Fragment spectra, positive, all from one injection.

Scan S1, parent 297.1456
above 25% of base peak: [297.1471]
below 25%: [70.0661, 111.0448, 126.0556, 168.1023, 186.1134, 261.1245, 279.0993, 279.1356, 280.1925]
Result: Ion formula C14H21N2O5+; adduct and structure open. Eluted at 2.7 min.
Annotated peaks: 70.0661 = C4H8N+; 111.0448 = C6H7O2+; 126.0556 = C6H8NO2+; 168.1023 = C9H14NO2+; 186.1134 = C9H16NO3+; 261.1245 = C14H17N2O3+ (2 H2O lost); 279.1356 = C14H19N2O4+ (H2O lost); 297.1471 = C14H21N2O5+ precursor

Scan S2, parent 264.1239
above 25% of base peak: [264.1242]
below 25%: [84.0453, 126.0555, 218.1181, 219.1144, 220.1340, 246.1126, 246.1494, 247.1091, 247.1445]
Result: Ion formula C14H18NO4+; adduct and structure open. Eluted at 2.9 min.
Annotated peaks: 84.0453 = C4H6NO+; 126.0555 = C6H8NO2+; 218.1181 = C13H16NO2+ (CH2O2 lost); 220.1340 = C13H18NO2+ (CO2 lost); 246.1126 = C14H16NO3+ (H2O lost); 264.1242 = C14H18NO4+ precursor

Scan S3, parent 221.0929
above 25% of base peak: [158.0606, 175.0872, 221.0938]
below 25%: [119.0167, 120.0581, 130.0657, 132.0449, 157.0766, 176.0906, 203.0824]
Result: Ion formula C11H13N2O3+; adduct and structure open. Eluted at 2.7 min.
Annotated peaks: 130.0657 = C9H8N+ (C2H5NO3 lost); 132.0449 = C8H6NO+ (C3H7NO2 lost); 157.0766 = C10H9N2+ (CH2O2 + H2O lost); 158.0606 = C10H8NO+ (CH5NO2 lost); 175.0872 = C10H11N2O+ (CH2O2 lost); 203.0824 = C11H11N2O2+ (H2O lost); 221.0938 = C11H13N2O3+ precursor

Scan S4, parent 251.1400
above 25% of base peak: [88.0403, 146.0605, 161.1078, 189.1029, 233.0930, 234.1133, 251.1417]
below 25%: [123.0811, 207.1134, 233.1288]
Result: Ion formula C13H19N2O3+; adduct and structure open. Eluted at 2.7 min.
Annotated peaks: 88.0403 = C3H6NO2+; 146.0605 = C9H8NO+; 161.1078 = C10H13N2+ (C3H6O3 lost); 189.1029 = C11H13N2O+ (C2H6O2 lost); 207.1134 = C11H15N2O2+ (C2H4O lost); 233.1288 = C13H17N2O2+ (H2O lost); 234.1133 = C13H16NO3+ (NH3 lost); 251.1417 = C13H19N2O3+ precursor

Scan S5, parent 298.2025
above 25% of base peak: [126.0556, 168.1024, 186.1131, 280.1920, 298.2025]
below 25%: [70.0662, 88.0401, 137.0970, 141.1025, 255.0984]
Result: Likely formula C16H27NO4 ([M+H]+, ion C16H28NO4+). Eluted at 2.8 min.
Annotated peaks: 70.0662 = C4H8N+; 88.0401 = C3H6NO2+; 126.0556 = C6H8NO2+; 137.0970 = C9H13O+; 168.1024 = C9H14NO2+; 186.1131 = C9H16NO3+; 280.1920 = C16H26NO3+ (H2O lost); 298.2025 = C16H28NO4+ precursor

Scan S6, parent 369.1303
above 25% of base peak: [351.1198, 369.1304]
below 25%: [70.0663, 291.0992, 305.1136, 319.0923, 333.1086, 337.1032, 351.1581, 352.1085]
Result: Likely formula C16H20N2O8 ([M+H]+, ion C16H21N2O8+). Eluted at 2.8 min.
Annotated peaks: 70.0663 = C4H8N+; 291.0992 = C14H15N2O5+ (C2H6O3 lost); 305.1136 = C15H17N2O5+ (CH2O2 + H2O lost); 319.0923 = C15H15N2O6+ (CH6O2 lost); 333.1086 = C16H17N2O6+ (2 H2O lost); 337.1032 = C15H17N2O7+ (CH4O lost); 351.1198 = C16H19N2O7+ (H2O lost); 369.1304 = C16H21N2O8+ precursor

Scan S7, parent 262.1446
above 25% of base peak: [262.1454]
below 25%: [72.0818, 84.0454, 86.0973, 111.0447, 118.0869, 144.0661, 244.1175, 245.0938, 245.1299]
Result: Ion formula C15H20NO3+; adduct and structure open. Eluted at 2.7 min.
Annotated peaks: 72.0818 = C4H10N+; 84.0454 = C4H6NO+; 86.0973 = C5H12N+; 111.0447 = C6H7O2+; 118.0869 = C5H12NO2+; 144.0661 = C6H10NO3+; 262.1454 = C15H20NO3+ precursor

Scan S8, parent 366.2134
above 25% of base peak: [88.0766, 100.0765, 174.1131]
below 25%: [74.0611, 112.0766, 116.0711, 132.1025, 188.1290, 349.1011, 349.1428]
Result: Likely formula C16H31NO8 ([M+H]+, ion C16H32NO8+). Class: Organooxygen compounds. Eluted at 2.8 min.
Annotated peaks: 74.0611 = C3H8NO+; 88.0766 = C4H10NO+; 100.0765 = C5H10NO+; 112.0766 = C6H10NO+; 116.0711 = C5H10NO2+; 132.1025 = C6H14NO2+; 174.1131 = C8H16NO3+; 188.1290 = C9H18NO3+

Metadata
Listed for the study as a whole: Synechococcus, environmental samples
Instrument: Q Exactive
Method: Pos mode, MS2
Project: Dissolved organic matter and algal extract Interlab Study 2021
Tags: Marine water, Phytoplankton
MassIVE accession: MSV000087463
